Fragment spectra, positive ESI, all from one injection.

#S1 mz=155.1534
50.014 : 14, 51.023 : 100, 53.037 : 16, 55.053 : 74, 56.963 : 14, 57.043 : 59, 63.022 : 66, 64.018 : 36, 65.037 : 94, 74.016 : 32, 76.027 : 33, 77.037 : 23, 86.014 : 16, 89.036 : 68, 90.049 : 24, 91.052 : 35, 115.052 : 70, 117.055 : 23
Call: The ion is C9H19N2+. tR 1.0 min.
Fragment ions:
- 51.023 = C4H3+
- 53.037 = C4H5+
- 55.053 = C4H7+
- 57.043 = C2H5N2+
- 63.022 = C5H3+
- 65.037 = C5H5+
- 77.037 = C6H5+

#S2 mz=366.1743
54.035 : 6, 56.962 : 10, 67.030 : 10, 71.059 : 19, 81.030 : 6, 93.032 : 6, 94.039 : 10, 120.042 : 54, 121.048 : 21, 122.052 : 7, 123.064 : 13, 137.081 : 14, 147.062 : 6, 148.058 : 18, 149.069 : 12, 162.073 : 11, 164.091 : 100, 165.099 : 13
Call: Likely formula C16H23N5O5 ([M+H]+, ion C16H24N5O5+). Likely class: Purine nucleosides. tR 1.3 min.
Fragment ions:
- 54.035 = C3H4N+
- 67.030 = C3H3N2+
- 71.059 = C3H7N2+
- 94.039 = C4H4N3+
- 121.048 = C4H9O4+
- 123.064 = C4H11O4+
- 165.099 = C4H13N4O3+
Structure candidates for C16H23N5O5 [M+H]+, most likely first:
- CN(C)c1ncnc2c1ncn2C1OC(CO)C(O)C1OC1CCCO1 (0.09)
- CCCC(=O)OCC1OC(n2cnc3c(N(C)C)ncnc32)C(O)C1O (in silico) (0.08)
- CC(C)C(=O)OCC1OC(n2cnc3c(N(C)C)ncnc32)C(O)C1O (in silico) (0.05)
- something else (0.78)

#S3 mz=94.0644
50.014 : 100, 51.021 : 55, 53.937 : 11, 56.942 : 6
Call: The ion is C6H8N+. tR 1.4 min.
Fragment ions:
- 51.021 = C4H3+

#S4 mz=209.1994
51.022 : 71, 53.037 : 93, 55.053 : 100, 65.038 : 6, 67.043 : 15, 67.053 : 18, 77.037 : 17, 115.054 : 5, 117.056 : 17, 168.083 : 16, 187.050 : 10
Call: Ion formula probably C13H25N2+. tR 1.6 min.
Fragment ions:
- 51.022 = C4H3+
- 53.037 = C4H5+
- 55.053 = C4H7+
- 65.038 = C5H5+
- 67.053 = C5H7+
- 77.037 = C6H5+

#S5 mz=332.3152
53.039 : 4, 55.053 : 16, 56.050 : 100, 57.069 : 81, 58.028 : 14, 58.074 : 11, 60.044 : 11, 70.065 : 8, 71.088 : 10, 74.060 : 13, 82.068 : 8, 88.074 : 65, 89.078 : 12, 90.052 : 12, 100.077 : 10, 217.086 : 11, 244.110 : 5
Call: The ion is C19H42NO3+. tR 2.4 min.
Fragment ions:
- 53.039 = C4H5+
- 55.053 = C4H7+
- 56.050 = C3H6N+
- 57.069 = C4H9+
- 58.028 = C2H4NO+
- 60.044 = C2H6NO+
- 70.065 = C4H8N+
- 74.060 = C3H8NO+
- 88.074 = C4H10NO+
Structure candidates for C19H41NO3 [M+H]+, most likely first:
- CCCCCCCCCCCCCCC[N+]([O-])(CCO)CCO (in silico) (0.13)
- 2-[3-dodecoxypropyl(2-hydroxyethyl)amino]ethanol, CCCCCCCCCCCCOCCCN(CCO)CCO (0.04)
- CCCCCCCCCCCCCCOCN(CCO)CCO (in silico) (0.03)
- something else (0.80)

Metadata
Source: Antarctic bacteria
MS platform: Agilent QTOF
Medium: ISP4
Dataset: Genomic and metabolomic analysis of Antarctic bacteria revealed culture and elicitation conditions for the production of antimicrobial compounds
Keywords: Metabolome, Antarctic, Bacteria
